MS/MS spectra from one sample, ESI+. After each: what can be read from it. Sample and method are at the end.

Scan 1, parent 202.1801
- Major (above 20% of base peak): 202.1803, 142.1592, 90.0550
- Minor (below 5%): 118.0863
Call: C11H24NO2+; most likely C11H23NO2 as [M+H]+. No structure assigned. Observed at 308 s.
Candidates for C11H23NO2 [M+H]+, with the chance of each: 0.15 2-methoxy-N-octylacetamide, CCCCCCCCNC(=O)COC; 0.08 3-(octylamino)propanoic acid, CCCCCCCCNCCC(=O)O; 0.04 3-(6-methylheptylamino)propanoic acid, CC(C)CCCCCNCCC(=O)O; 0.73 other
Peak formulas, by exact mass: 90.0550 C3H8NO2+ loss of C8H16; 142.1592 C9H20N+ loss of C2H4O2; 202.1803 precursor

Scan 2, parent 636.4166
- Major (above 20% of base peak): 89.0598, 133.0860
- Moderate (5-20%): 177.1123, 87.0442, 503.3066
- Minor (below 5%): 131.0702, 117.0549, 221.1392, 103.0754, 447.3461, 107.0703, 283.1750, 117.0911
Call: C28H62NO14+; most likely C28H58O14 as [M+NH4]+. No structure assigned. Class: Organooxygen compounds. Observed at 316 s.
Candidates for C28H58O14 [M+NH4]+, with the chance of each: 0.19 CCOCCOCCOCCOCCOCCOCCOCCOCCOCCOCCOCCOCCOCCO; 0.13 OCCOCCOCCOCCOCCOCCOCCCCOCCOCCOCCOCCOCCOCCO (in silico); 0.68 other
Peak formulas, by exact mass: 87.0442 C4H7O2+; 89.0598 C4H9O2+; 131.0702 C6H11O3+; 133.0860 C6H13O3+; 177.1123 C8H17O4+; 503.3066 C22H47O12+ loss of C6H15NO2

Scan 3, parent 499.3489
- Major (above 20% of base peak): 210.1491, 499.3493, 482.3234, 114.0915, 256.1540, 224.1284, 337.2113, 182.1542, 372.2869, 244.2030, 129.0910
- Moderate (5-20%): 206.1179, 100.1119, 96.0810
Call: C25H47N4O6+; most likely C25H46N4O6 as [M+H]+. No structure assigned. Class: Fatty Acyls. Observed at 317 s.
Peak formulas, by exact mass: 96.0810 C6H10N+; 100.1119 C6H14N+; 114.0915 C6H12NO+; 129.0910 C7H13O2+; 182.1542 C11H20NO+; 206.1179 C12H16NO2+; 210.1491 C12H20NO2+; 224.1284 C12H18NO3+; 244.2030 C12H26N3O2+; 256.1540 C13H22NO4+; 337.2113 C18H29N2O4+ loss of C7H18N2O2; 372.2869 C19H38N3O4+ loss of C6H9NO2; 482.3234 C25H44N3O6+ loss of NH3; 499.3493 precursor

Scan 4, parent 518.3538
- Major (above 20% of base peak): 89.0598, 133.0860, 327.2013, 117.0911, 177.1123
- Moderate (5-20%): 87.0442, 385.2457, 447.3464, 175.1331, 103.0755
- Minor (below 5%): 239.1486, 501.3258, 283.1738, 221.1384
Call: C23H52NO11+; most likely C23H48O11 as [M+NH4]+. No structure assigned. Observed at 318 s.
Candidates for C23H48O11 [M+NH4]+, with the chance of each: 0.16 CC(CO)OCC(C)OCC(C)OCCOCCOCCOCCOCCOCCOCCO (in silico); 0.84 other
Peak formulas, by exact mass: 87.0442 C4H7O2+; 89.0598 C4H9O2+; 103.0755 C5H11O2+; 117.0911 C6H13O2+; 133.0860 C6H13O3+; 175.1331 C9H19O3+; 177.1123 C8H17O4+; 221.1384 C10H21O5+; 239.1486 C10H23O6+; 327.2013 C14H31O8+ loss of C9H21NO3; 501.3258 C23H49O11+ loss of NH3

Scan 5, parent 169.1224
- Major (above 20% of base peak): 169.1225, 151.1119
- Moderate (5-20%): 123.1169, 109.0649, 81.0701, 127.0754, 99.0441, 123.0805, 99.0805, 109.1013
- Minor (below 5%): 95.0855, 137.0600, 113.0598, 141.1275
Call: C10H17O2+; most likely C10H16O2 as [M+H]+. No structure assigned. Observed at 319 s.
Candidates for C10H16O2 [M+H]+, with the chance of each: 0.05 Chrysanthemic acid, CC(C)=CC1C(C(=O)O)C1(C)C; 0.05 Geranic acid, CC(C)=CCCC(C)=CC(=O)O; 0.05 diosphenol, CC1=C(O)C(=O)C(C(C)C)CC1; 0.85 other
Peak formulas, by exact mass: 81.0701 C6H9+ loss of C4H8O2; 95.0855 C7H11+ loss of C3H6O2; 99.0441 C5H7O2+ loss of C5H10; 99.0805 C6H11O+ loss of C4H6O; 109.0649 C7H9O+ loss of C3H8O; 109.1013 C8H13+ loss of C2H4O2; 113.0598 C6H9O2+ loss of C4H8; 123.0805 C8H11O+ loss of C2H6O; 123.1169 C9H15+ loss of CH2O2; 127.0754 C7H11O2+ loss of C3H6; 141.1275 C9H17O+ loss of CO; 151.1119 C10H15O+ loss of H2O; 169.1225 precursor

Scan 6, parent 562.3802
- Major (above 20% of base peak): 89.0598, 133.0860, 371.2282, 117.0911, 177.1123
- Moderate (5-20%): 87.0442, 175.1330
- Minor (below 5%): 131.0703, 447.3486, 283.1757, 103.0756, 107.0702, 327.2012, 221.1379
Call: C25H56NO12+; most likely C25H52O12 as [M+NH4]+. No structure assigned. Observed at 325 s.
Candidates for C25H52O12 [M+NH4]+, with the chance of each: 0.06 CC(C)OCCOCCOCCOCCOCCOCCOCCOCCOCCOCCOCCO; 0.05 CCOCCOCCOCCOCCOCCOCCOCCOCCOCCOCCOCCOC; 0.04 CC(COCCOCCOCCOCCOCCO)OCC(C)OCC(C)OCCOCCOCCO (in silico); 0.85 other
Peak formulas, by exact mass: 87.0442 C4H7O2+; 89.0598 C4H9O2+; 103.0756 C5H11O2+; 117.0911 C6H13O2+; 131.0703 C6H11O3+; 133.0860 C6H13O3+; 175.1330 C9H19O3+; 177.1123 C8H17O4+; 283.1757 C12H27O7+; 371.2282 C16H35O9+ loss of C9H21NO3

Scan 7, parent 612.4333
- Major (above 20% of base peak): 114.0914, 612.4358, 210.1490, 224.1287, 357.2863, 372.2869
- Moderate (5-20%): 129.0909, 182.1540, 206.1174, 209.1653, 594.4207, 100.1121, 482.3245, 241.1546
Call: C31H58N5O7+; most likely C31H57N5O7 as [M+H]+. No structure assigned. Observed at 331 s.
Peak formulas, by exact mass: 100.1121 C6H14N+; 114.0914 C6H12NO+; 129.0909 C7H13O2+; 182.1540 C11H20NO+; 206.1174 C12H16NO2+; 209.1653 C12H21N2O+; 210.1490 C12H20NO2+; 224.1287 C12H18NO3+; 241.1546 C12H21N2O3+; 357.2863 C18H37N4O3+; 372.2869 C19H38N3O4+; 612.4358 precursor

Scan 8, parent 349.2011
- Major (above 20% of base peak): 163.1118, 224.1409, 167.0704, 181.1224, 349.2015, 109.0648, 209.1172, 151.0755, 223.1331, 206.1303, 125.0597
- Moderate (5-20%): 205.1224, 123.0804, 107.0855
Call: Ion formula C20H29O5+; adduct and structure open. Observed at 332 s.
Peak formulas, by exact mass: 107.0855 C8H11+; 109.0648 C7H9O+; 123.0804 C8H11O+; 125.0597 C7H9O2+; 151.0755 C9H11O2+ loss of C11H18O3; 163.1118 C11H15O+ loss of C9H14O4; 167.0704 C9H11O3+ loss of C11H18O2; 181.1224 C11H17O2+ loss of C9H12O3; 205.1224 C13H17O2+ loss of C7H12O3; 206.1303 C13H18O2+•; 209.1172 C12H17O3+ loss of C8H12O2; 223.1331 C13H19O3+ loss of C7H10O2; 224.1409 C13H20O3+•; 349.2015 precursor

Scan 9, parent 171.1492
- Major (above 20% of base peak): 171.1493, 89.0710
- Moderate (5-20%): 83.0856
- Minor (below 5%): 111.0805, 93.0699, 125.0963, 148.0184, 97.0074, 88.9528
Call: C9H19N2O+; most likely C9H18N2O as [M+H]+. No structure assigned. Observed at 332 s.
Candidates for C9H18N2O [M+H]+, with the chance of each: 0.08 2-amino-N-cyclohexylpropanamide, CC(N)C(=O)NC1CCCCC1; 0.04 2-(methylamino)-N-(1-methylcyclopentyl)acetamide, CNCC(=O)NC1(C)CCCC1; 0.04 1-Cyclohexyl-3-ethylurea, CCNC(=O)NC1CCCCC1; 0.84 other
Peak formulas, by exact mass: 83.0856 C6H11+ loss of C3H8N2O; 89.0710 C3H9N2O+ loss of C6H10; 93.0699 C7H9+ loss of C2H10N2O; 111.0805 C7H11O+ loss of C2H8N2; 171.1493 precursor

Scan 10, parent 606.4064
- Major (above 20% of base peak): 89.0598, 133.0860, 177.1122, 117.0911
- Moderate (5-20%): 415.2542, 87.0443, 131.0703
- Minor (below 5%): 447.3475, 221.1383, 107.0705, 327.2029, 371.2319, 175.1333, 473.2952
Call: C27H60NO13+; most likely C27H56O13 as [M+NH4]+. No structure assigned. Class: Organooxygen compounds. Observed at 334 s.
Peak formulas, by exact mass: 87.0443 C4H7O2+; 89.0598 C4H9O2+; 117.0911 C6H13O2+; 131.0703 C6H11O3+; 133.0860 C6H13O3+; 177.1122 C8H17O4+; 221.1383 C10H21O5+; 415.2542 C18H39O10+ loss of C9H21NO3

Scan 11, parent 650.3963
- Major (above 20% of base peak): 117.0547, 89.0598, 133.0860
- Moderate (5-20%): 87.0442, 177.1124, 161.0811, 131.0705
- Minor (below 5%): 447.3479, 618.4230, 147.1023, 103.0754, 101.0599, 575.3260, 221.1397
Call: C28H60NO15+; most likely C28H56O15 as [M+NH4]+. No structure assigned. Observed at 334 s.
Candidates for C28H56O15 [M+NH4]+, with the chance of each: 0.30 COCCOCCOCCOCCOCCOCCOCCOCCOCCOCCOCCOCCOCC(=O)OC; 0.10 COC(=O)CCOCCOCCOCCOCCOCCOCCOCCOCCOCCOCCOCCOCCO; 0.60 other
Peak formulas, by exact mass: 87.0442 C4H7O2+; 89.0598 C4H9O2+; 117.0547 C5H9O3+; 131.0705 C6H11O3+; 133.0860 C6H13O3+; 161.0811 C7H13O4+; 177.1124 C8H17O4+

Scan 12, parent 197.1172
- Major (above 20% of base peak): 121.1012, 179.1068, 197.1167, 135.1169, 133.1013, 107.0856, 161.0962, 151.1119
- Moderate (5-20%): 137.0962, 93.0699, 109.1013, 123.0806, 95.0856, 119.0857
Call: Ion formula C11H17O3+; adduct and structure open. Observed at 337 s.
Peak formulas, by exact mass: 93.0699 C7H9+ loss of C4H8O3; 95.0856 C7H11+ loss of C4H6O3; 107.0856 C8H11+ loss of C3H6O3; 109.1013 C8H13+ loss of C3H4O3; 119.0857 C9H11+ loss of C2H6O3; 121.1012 C9H13+ loss of C2H4O3; 123.0806 C8H11O+ loss of C3H6O2; 133.1013 C10H13+ loss of CH2O2 + H2O; 135.1169 C10H15+ loss of CH2O3; 137.0962 C9H13O+ loss of C2H4O2; 151.1119 C10H15O+ loss of CH2O2; 161.0962 C11H13O+ loss of 2 H2O; 179.1068 C11H15O2+ loss of H2O; 197.1167 precursor

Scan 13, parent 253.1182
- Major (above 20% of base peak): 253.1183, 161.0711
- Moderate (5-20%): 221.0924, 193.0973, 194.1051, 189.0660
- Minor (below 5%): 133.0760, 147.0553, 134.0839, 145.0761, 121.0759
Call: C12H17N2O4+; most likely C12H16N2O4 as [M+H]+. No structure assigned. Observed at 338 s.
Candidates for C12H16N2O4 [M+H]+, with the chance of each: 0.11 methyl 3-[5-(3-methoxy-3-oxopropyl)pyrazin-2-yl]propanoate, COC(=O)CCc1cnc(CCC(=O)OC)cn1; 0.89 other
Peak formulas, by exact mass: 133.0760 C8H9N2+ loss of C4H8O4; 147.0553 C8H7N2O+ loss of C4H10O3; 161.0711 C9H9N2O+ loss of C3H8O3; 189.0660 C10H9N2O2+ loss of C2H8O2; 193.0973 C10H13N2O2+ loss of C2H4O2; 194.1051 C10H14N2O2+•; 221.0924 C11H13N2O3+ loss of CH4O; 253.1183 precursor

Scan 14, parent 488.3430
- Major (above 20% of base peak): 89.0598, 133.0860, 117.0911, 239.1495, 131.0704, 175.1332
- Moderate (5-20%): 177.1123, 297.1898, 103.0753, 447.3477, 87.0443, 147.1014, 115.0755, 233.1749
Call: C22H50NO10+; most likely C22H46O10 as [M+NH4]+. No structure assigned. Observed at 339 s.
Candidates for C22H46O10 [M+NH4]+, with the chance of each: 0.16 CC(CO)OCC(C)OCC(C)OCC(C)OCCOCCOCCOCCOCCO (in silico); 0.03 CC(O)COC(C)COC(C)COC(C)COCCOCCOCCOCCOCCO (in silico); 0.81 other
Peak formulas, by exact mass: 87.0443 C4H7O2+; 89.0598 C4H9O2+; 103.0753 C5H11O2+; 115.0755 C6H11O2+; 117.0911 C6H13O2+; 131.0704 C6H11O3+; 133.0860 C6H13O3+; 147.1014 C7H15O3+; 175.1332 C9H19O3+; 177.1123 C8H17O4+; 233.1749 C12H25O4+; 239.1495 C10H23O6+

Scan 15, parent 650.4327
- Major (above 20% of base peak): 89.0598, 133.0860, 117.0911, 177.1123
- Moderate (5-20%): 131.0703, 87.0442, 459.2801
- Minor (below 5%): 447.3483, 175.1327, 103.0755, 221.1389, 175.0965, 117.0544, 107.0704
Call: C29H64NO14+; most likely C29H60O14 as [M+NH4]+. No structure assigned. Observed at 340 s.
Peak formulas, by exact mass: 87.0442 C4H7O2+; 89.0598 C4H9O2+; 117.0911 C6H13O2+; 131.0703 C6H11O3+; 133.0860 C6H13O3+; 175.1327 C9H19O3+; 177.1123 C8H17O4+; 459.2801 C20H43O11+ loss of C9H21NO3

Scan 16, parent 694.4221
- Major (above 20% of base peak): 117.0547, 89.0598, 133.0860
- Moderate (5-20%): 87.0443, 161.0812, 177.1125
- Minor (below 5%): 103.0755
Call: C30H64NO16+; most likely C30H60O16 as [M+NH4]+. No structure assigned. Observed at 341 s.
Candidates, with the chance of each: 0.16 COCCOCCOCCOCCOCCOCCOCCOCCOCCOCCOCCOCCOCCOCC(=O)OC as [M+NH4]+; 0.09 COC(=O)CCOCCOCCOCCOCCOCCOCCOCCOCCOCCOCCOCCOCCOCCO as [M+NH4]+ (in silico); 0.03 NOCCOCCOCCOCCOCCOCCOCCOCCOCCOCCOCCOCCOCCOCCOCCO as [M+H]+; 0.72 other
Peak formulas, by exact mass: 87.0443 C4H7O2+; 89.0598 C4H9O2+; 117.0547 C5H9O3+; 133.0860 C6H13O3+; 161.0812 C7H13O4+; 177.1125 C8H17O4+

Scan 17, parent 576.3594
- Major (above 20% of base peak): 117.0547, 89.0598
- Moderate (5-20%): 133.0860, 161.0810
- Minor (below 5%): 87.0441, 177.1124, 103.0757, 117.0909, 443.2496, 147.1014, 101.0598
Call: C25H54NO13+; most likely C25H50O13 as [M+NH4]+. No structure assigned. Observed at 344 s.
Candidates for C25H50O13 [M+NH4]+, with the chance of each: 0.29 CCOCCOCCOCCOCCOCCOCCOCCOCCOCCOCCOCC(=O)OC; 0.06 CCOC(=O)CCOCCOCCOCCOCCOCCOCCOCCOCCOCCOCCO; 0.65 other
Peak formulas, by exact mass: 87.0441 C4H7O2+; 89.0598 C4H9O2+; 103.0757 C5H11O2+; 117.0547 C5H9O3+; 133.0860 C6H13O3+; 161.0810 C7H13O4+; 177.1124 C8H17O4+

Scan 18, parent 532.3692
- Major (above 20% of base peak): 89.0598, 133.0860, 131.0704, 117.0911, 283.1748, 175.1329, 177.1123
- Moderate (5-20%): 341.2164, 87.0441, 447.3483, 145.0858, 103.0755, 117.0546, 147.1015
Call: C24H54NO11+; most likely C24H50O11 as [M+NH4]+. No structure assigned. Observed at 345 s.
Candidates for C24H50O11 [M+NH4]+, with the chance of each: 0.16 CC(CO)OCC(C)OCC(C)OCC(C)OCCOCCOCCOCCOCCOCCO (in silico); 0.84 other
Peak formulas, by exact mass: 87.0441 C4H7O2+; 89.0598 C4H9O2+; 103.0755 C5H11O2+; 117.0546 C5H9O3+; 117.0911 C6H13O2+; 131.0704 C6H11O3+; 133.0860 C6H13O3+; 145.0858 C7H13O3+; 147.1015 C7H15O3+; 175.1329 C9H19O3+; 177.1123 C8H17O4+; 283.1748 C12H27O7+; 341.2164 C15H33O8+ loss of C9H21NO3

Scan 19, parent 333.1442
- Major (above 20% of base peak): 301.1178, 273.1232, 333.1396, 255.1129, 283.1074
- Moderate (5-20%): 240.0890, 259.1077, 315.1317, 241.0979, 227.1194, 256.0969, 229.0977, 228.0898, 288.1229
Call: C17H21N2O5+; most likely C17H20N2O5 as [M+H]+. No structure assigned. Observed at 345 s.
Peak formulas, by exact mass: 229.0977 C13H13N2O2+ loss of C4H8O3; 240.0890 C14H12N2O2+•; 241.0979 C14H13N2O2+ loss of C3H8O3; 255.1129 C15H15N2O2+ loss of C2H6O3; 256.0969 C15H14NO3+ loss of C2H7NO2; 259.1077 C14H15N2O3+ loss of C3H6O2; 273.1232 C15H17N2O3+ loss of C2H4O2; 283.1074 C16H15N2O3+ loss of CH6O2; 288.1229 C16H18NO4+ loss of CH3NO; 301.1178 C16H17N2O4+ loss of CH4O

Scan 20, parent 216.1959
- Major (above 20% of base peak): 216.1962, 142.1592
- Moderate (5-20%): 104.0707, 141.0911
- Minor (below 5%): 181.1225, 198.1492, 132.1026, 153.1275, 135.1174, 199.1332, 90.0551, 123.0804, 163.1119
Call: C12H26NO2+; most likely C12H25NO2 as [M+H]+. No structure assigned. Class: Carboxylic acids and derivatives. Observed at 348 s.
Peak formulas, by exact mass: 104.0707 C4H10NO2+ loss of C8H16; 142.1592 C9H20N+ loss of C3H6O2; 216.1962 precursor

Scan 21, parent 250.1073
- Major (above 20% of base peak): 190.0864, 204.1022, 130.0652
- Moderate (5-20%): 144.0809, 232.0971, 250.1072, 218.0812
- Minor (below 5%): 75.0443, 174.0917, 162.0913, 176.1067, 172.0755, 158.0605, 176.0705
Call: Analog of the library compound (O=C(O)CC(NC(Cc1ccccc1)C(=O)O)C(=O)O); mass difference -31.9898, -O2. So [M+H]+ of C13H15NO4. The scaffold is a hypothesis. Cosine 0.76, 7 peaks. Observed at 348 s.
Peak formulas, by exact mass: 130.0652 C9H8N+ loss of C4H8O4; 144.0809 C10H10N+ loss of C3H6O4; 172.0755 C11H10NO+ loss of C2H6O3; 176.0705 C10H10NO2+ loss of C3H6O2; 190.0864 C11H12NO2+ loss of C2H4O2; 204.1022 C12H14NO2+ loss of CH2O2; 218.0812 C12H12NO3+ loss of CH4O; 250.1072 precursor

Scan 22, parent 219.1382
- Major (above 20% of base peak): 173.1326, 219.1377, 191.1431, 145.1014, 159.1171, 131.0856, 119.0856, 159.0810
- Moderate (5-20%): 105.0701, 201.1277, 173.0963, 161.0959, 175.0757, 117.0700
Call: Ion formula C14H19O2+; adduct and structure open. Observed at 356 s.
Peak formulas, by exact mass: 105.0701 C8H9+ loss of C6H10O2; 117.0700 C9H9+ loss of C5H10O2; 119.0856 C9H11+ loss of C5H8O2; 131.0856 C10H11+ loss of C4H8O2; 145.1014 C11H13+ loss of C3H6O2; 159.0810 C11H11O+ loss of C3H8O; 159.1171 C12H15+ loss of C2H4O2; 161.0959 C11H13O+ loss of C3H6O; 173.0963 C12H13O+ loss of C2H6O; 173.1326 C13H17+ loss of CH2O2; 175.0757 C11H11O2+ loss of C3H8; 191.1431 C13H19O+ loss of CO; 201.1277 C14H17O+ loss of H2O; 219.1377 precursor

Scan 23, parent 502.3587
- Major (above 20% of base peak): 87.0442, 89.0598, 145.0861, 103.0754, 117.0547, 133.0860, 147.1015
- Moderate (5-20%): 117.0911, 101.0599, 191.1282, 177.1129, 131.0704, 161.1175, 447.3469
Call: C23H52NO10+; most likely C23H48O10 as [M+NH4]+. No structure assigned. Observed at 358 s.
Peak formulas, by exact mass: 87.0442 C4H7O2+; 89.0598 C4H9O2+; 101.0599 C5H9O2+; 103.0754 C5H11O2+; 117.0547 C5H9O3+; 117.0911 C6H13O2+; 131.0704 C6H11O3+; 133.0860 C6H13O3+; 145.0861 C7H13O3+; 147.1015 C7H15O3+; 161.1175 C8H17O3+; 177.1129 C8H17O4+; 191.1282 C9H19O4+

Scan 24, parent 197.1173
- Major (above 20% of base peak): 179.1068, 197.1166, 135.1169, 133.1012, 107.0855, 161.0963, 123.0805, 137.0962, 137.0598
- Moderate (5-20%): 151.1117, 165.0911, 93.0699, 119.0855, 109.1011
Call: Ion formula C11H17O3+; adduct and structure open. Class: Benzofurans. Observed at 358 s.
Peak formulas, by exact mass: 93.0699 C7H9+ loss of C4H8O3; 107.0855 C8H11+ loss of C3H6O3; 109.1011 C8H13+ loss of C3H4O3; 119.0855 C9H11+ loss of C2H6O3; 123.0805 C8H11O+ loss of C3H6O2; 133.1012 C10H13+ loss of CH2O2 + H2O; 135.1169 C10H15+ loss of CH2O3; 137.0598 C8H9O2+ loss of C3H8O; 137.0962 C9H13O+ loss of C2H4O2; 151.1117 C10H15O+ loss of CH2O2; 161.0963 C11H13O+ loss of 2 H2O; 165.0911 C10H13O2+ loss of CH4O; 179.1068 C11H15O2+ loss of H2O; 197.1166 precursor

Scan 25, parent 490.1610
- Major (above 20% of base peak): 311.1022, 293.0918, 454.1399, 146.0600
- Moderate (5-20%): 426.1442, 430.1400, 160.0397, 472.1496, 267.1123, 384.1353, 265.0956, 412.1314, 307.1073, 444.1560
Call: C26H24N3O7+; most likely C26H23N3O7 as [M+H]+. No structure assigned. Observed at 359 s.
Peak formulas, by exact mass: 146.0600 C9H8NO+; 160.0397 C9H6NO2+; 267.1123 C16H15N2O2+; 293.0918 C17H13N2O3+ loss of C9H11NO4; 307.1073 C18H15N2O3+ loss of C8H9NO4; 311.1022 C17H15N2O4+ loss of C9H9NO3; 384.1353 C23H18N3O3+ loss of C3H6O4; 426.1442 C25H20N3O4+ loss of CH2O2 + H2O; 430.1400 C24H20N3O5+ loss of C2H4O2; 444.1560 C25H22N3O5+ loss of CH2O2; 454.1399 C26H20N3O5+ loss of 2 H2O; 472.1496 C26H22N3O6+ loss of H2O

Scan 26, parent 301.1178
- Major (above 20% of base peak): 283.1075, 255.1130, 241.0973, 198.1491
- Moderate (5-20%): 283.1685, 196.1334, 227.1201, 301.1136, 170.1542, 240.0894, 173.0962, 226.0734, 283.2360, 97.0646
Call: Ion formula C16H17N2O4+; adduct and structure open. Observed at 360 s.
Peak formulas, by exact mass: 97.0646 C6H9O+; 173.0962 C12H13O+ loss of C4H4N2O3; 240.0894 C14H12N2O2+•; 241.0973 C14H13N2O2+ loss of C2H4O2; 255.1130 C15H15N2O2+ loss of CH2O2; 283.1075 C16H15N2O3+ loss of H2O

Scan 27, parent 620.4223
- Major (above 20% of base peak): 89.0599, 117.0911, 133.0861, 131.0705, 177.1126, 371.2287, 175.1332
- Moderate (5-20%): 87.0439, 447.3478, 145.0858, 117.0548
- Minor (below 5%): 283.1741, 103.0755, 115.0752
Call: C28H62NO13+; most likely C28H58O13 as [M+NH4]+. No structure assigned. Observed at 360 s.
Candidates for C28H58O13 [M+NH4]+, with the chance of each: 0.10 CC(CO)OCC(C)OCC(C)OCC(C)OCCOCCOCCOCCOCCOCCOCCOCCO (in silico); 0.90 other
Peak formulas, by exact mass: 87.0439 C4H7O2+; 89.0599 C4H9O2+; 117.0548 C5H9O3+; 117.0911 C6H13O2+; 131.0705 C6H11O3+; 133.0861 C6H13O3+; 145.0858 C7H13O3+; 175.1332 C9H19O3+; 177.1126 C8H17O4+; 371.2287 C16H35O9+

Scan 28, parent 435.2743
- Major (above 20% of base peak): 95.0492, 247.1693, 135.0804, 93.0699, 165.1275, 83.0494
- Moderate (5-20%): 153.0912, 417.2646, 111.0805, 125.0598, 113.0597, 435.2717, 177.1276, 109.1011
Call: Ion formula C25H39O6+; adduct and structure open. Observed at 361 s.
Peak formulas, by exact mass: 83.0494 C5H7O+; 93.0699 C7H9+; 95.0492 C6H7O+; 109.1011 C8H13+; 111.0805 C7H11O+; 113.0597 C6H9O2+; 125.0598 C7H9O2+; 135.0804 C9H11O+; 153.0912 C9H13O2+; 165.1275 C11H17O+; 177.1276 C12H17O+; 247.1693 C16H23O2+ loss of C9H16O4; 417.2646 C25H37O5+ loss of H2O; 435.2717 precursor

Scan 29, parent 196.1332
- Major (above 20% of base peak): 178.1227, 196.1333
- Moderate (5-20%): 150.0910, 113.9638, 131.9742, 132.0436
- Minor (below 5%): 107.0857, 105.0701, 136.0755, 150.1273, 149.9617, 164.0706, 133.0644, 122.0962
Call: Ion formula C11H18NO2+; adduct and structure open. Observed at 361 s.
Peak formulas, by exact mass: 107.0857 C8H11+ loss of C3H7NO2; 150.0910 C9H12NO+ loss of C2H6O; 178.1227 C11H16NO+ loss of H2O; 196.1333 precursor

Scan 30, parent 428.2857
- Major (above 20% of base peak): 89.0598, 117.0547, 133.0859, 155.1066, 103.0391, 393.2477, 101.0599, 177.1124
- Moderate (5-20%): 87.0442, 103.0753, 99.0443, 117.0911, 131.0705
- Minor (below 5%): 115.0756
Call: C19H42NO9+; most likely C19H38O9 as [M+NH4]+. No structure assigned. Observed at 364 s.
Peak formulas, by exact mass: 87.0442 C4H7O2+; 89.0598 C4H9O2+; 99.0443 C5H7O2+; 101.0599 C5H9O2+; 103.0391 C4H7O3+; 103.0753 C5H11O2+; 115.0756 C6H11O2+; 117.0547 C5H9O3+; 117.0911 C6H13O2+; 131.0705 C6H11O3+; 133.0859 C6H13O3+; 155.1066 C9H15O2+; 177.1124 C8H17O4+; 393.2477 C19H37O8+ loss of H2O + NH3

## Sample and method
Sample origin: Pseudo-nitzschia delicatissima
Mass spectrometer: Q-Exactive
Study design: Untargeted metabolomics of dissolved organic matter from cultures of five Pseudo-nitzschia species and from coastal seawater samples. Cultures were sampled as filtered (DOM) or unfiltered material, alongside culture medium and procedure blanks.
Extract: filtered (DOM)
Material: culture dissolved organic matter
Data set: Pseudonitzschia Metabolomes
Tags: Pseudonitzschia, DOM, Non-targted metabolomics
